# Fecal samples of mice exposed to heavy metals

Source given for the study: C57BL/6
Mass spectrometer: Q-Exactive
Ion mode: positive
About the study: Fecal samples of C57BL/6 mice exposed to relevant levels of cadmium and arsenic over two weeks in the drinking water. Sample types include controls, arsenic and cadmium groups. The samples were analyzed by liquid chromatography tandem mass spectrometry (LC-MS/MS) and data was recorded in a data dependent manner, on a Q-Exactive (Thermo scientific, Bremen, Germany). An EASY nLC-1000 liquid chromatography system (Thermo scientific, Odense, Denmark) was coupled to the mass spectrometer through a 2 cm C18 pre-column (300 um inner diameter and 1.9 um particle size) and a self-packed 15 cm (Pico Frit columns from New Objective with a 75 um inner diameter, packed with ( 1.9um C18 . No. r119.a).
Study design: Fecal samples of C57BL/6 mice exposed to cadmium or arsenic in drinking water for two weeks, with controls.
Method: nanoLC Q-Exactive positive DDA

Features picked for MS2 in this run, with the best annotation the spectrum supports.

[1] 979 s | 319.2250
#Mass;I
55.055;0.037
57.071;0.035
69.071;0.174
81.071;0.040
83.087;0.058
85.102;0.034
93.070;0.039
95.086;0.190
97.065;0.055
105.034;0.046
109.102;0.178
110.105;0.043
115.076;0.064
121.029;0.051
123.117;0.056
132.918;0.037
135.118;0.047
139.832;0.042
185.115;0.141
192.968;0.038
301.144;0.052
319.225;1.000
Composition C18H32NaO3+; not identified further. This ion alone may not settle the call. (p = 0.97)

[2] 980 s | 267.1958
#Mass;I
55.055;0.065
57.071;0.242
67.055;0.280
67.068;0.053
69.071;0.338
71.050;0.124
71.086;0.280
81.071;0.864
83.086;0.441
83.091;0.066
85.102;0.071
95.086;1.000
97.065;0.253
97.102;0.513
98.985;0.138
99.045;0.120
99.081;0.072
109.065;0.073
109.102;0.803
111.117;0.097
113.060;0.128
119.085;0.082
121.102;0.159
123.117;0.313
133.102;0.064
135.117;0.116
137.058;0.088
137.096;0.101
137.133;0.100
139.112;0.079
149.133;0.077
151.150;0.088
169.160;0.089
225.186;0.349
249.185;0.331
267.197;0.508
Composition C16H27O3+; not identified further. (p = 0.99)

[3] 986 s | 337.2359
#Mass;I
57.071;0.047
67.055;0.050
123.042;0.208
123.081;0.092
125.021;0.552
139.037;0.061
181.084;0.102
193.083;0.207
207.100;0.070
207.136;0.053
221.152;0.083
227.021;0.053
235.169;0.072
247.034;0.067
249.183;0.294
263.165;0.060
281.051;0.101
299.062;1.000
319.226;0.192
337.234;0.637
No annotation.

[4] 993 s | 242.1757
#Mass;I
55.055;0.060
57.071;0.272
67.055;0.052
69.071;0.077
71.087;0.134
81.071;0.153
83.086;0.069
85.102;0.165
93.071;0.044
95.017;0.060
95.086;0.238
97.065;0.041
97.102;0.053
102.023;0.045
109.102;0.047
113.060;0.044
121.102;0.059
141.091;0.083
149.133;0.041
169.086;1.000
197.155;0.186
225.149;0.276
Composition C13H24NO3+; not identified further. (p = 1.00)

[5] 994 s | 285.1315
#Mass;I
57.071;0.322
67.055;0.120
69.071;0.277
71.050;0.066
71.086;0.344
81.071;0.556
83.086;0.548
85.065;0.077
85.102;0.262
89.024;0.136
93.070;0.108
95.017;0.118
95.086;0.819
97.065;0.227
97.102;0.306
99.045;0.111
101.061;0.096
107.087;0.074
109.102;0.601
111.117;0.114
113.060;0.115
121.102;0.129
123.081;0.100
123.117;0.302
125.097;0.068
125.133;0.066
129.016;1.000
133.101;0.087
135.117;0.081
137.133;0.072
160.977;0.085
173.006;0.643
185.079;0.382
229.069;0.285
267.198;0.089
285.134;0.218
C12H22NaO6+; most likely C12H22O6 as [M+Na]+. No structure assigned. (p = 0.93)

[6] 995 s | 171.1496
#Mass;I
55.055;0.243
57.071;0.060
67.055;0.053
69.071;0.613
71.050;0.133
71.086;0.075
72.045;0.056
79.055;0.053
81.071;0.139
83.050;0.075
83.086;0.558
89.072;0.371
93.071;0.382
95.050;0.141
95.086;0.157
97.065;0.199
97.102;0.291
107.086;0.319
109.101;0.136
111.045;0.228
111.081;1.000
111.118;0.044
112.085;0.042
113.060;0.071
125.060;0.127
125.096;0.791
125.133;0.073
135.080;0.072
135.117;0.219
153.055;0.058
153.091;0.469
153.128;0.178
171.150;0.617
Composition C9H19N2O+; not identified further. This ion alone may not settle the call. (p = 0.93)

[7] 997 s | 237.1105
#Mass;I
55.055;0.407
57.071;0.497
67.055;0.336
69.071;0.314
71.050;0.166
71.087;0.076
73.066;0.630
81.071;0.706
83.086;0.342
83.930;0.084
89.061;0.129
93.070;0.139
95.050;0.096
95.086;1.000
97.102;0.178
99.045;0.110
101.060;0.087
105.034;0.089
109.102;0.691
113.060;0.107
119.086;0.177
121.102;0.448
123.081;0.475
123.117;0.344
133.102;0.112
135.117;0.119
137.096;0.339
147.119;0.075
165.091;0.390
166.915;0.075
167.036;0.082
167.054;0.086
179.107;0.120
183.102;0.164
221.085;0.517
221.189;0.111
Composition C11H18NaO4+; not identified further. This ion alone may not settle the call. (p = 0.98)

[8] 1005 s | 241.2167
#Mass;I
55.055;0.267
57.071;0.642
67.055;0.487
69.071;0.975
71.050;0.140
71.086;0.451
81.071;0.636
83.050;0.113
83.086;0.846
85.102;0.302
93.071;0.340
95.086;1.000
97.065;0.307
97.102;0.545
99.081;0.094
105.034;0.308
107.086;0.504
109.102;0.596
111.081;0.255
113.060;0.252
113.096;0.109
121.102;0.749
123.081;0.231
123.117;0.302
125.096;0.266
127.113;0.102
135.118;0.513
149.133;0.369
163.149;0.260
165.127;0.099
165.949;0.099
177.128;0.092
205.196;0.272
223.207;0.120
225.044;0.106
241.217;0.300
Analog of FA 14:1; mass difference +14.0157, +CH2. Ion C15H29O2+, neutral C15H28O2. Suggests one more CH2 (methylated form or homolog). The scaffold is a hypothesis.

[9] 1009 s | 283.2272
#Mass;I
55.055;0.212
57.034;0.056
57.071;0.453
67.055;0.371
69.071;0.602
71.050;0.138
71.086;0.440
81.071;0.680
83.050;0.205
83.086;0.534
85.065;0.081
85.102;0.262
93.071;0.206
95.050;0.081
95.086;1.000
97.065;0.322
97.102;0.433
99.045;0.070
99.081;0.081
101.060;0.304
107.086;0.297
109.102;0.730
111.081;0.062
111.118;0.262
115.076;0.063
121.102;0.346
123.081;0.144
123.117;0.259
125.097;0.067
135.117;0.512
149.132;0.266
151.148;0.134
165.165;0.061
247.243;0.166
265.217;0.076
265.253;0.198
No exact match. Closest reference: FA 16:1 ([M+H-H2O]+ 237.2213), shifted by +46.0055 (+CH2O2). That gives C17H31O3+. The formula is firmer than the structure.

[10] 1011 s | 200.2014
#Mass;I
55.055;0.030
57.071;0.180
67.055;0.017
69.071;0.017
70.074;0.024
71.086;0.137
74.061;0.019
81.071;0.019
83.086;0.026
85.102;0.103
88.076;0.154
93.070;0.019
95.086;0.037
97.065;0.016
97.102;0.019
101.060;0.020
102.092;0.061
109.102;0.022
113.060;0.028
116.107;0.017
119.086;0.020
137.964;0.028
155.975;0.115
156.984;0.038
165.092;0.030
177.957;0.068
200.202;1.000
C12H26NO+; most likely C12H25NO as [M+H]+. No structure assigned. (p = 0.94).
Ranked candidates for C12H25NO [M+H]+: Dodecanamide, CCCCCCCCCCCC(N)=O (0.46) | none of these (0.54)

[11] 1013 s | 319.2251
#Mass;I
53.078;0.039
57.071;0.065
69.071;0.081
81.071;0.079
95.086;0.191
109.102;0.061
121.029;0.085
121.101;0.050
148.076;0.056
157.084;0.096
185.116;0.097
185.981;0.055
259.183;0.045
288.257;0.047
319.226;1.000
Composition C18H32NaO3+; not identified further. This ion alone may not settle the call. (p = 0.98)

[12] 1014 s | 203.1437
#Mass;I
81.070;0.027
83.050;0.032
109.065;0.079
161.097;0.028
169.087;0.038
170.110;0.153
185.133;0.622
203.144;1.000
Composition C14H19O+; not identified further. (p = 0.97)

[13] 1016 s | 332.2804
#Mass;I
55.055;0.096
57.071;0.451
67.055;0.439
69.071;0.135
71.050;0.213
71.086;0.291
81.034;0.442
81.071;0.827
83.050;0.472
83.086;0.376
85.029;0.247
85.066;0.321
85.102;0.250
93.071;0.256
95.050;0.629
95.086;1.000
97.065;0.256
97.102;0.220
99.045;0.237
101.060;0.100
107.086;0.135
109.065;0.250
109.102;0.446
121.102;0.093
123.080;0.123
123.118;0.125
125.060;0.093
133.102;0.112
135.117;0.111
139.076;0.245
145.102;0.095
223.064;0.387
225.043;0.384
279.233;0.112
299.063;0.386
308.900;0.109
C18H38NO4+; most likely C18H34O4 as [M+NH4]+. No structure assigned. (p = 0.95)

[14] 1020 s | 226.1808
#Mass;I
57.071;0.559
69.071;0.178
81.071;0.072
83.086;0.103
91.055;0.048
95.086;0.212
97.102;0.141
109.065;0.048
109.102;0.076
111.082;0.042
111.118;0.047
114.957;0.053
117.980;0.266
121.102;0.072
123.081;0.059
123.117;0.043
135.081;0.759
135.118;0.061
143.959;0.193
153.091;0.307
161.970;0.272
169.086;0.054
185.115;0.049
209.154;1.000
C13H24NO2+; most likely C13H20O2 as [M+NH4]+. No structure assigned. (p = 0.92)

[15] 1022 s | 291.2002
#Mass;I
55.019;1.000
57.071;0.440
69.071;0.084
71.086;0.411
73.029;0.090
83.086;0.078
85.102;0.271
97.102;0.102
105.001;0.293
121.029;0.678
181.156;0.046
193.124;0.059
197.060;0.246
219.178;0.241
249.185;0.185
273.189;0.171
C15H31O3S+; most likely C15H30O3S as [M+H]+. No structure assigned. Class: Fatty Acyls. (p = 0.95).
Ranked candidates for C15H30O3S [M+H]+: 3-dodecylsulfinylpropanoic acid, CCCCCCCCCCCCS(=O)CCC(=O)O (0.31) | CCCCCCCCCC[S+](CCO)CCC(=O)[O-] (in silico) (0.04) | none of these (0.65)

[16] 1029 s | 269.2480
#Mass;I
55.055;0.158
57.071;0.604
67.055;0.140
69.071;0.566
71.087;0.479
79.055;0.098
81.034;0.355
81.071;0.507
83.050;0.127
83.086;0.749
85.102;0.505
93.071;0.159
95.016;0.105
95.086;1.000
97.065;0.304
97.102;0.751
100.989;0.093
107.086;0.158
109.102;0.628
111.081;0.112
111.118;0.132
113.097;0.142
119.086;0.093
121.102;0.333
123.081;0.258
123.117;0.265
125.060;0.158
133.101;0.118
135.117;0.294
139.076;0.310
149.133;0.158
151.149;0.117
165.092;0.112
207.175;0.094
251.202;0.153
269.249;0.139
C17H33O2+; most likely C17H32O2 as [M+H]+. No structure assigned. (p = 0.85)

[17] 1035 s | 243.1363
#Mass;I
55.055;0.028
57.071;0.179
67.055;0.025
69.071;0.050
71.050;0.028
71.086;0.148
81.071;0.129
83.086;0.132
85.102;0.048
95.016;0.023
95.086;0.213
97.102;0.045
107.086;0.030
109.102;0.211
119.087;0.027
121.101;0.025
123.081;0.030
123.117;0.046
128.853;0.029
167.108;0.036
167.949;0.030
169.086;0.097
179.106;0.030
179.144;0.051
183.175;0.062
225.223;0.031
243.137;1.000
Composition C14H20NaO2+; not identified further. This ion alone may not settle the call. (p = 0.97)

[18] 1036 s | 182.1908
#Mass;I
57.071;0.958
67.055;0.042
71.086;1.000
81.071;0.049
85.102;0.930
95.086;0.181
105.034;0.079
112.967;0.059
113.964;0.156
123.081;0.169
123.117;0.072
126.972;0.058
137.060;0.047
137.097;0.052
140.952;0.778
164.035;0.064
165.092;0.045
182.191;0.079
Composition C12H24N+; not identified further. (p = 1.00)
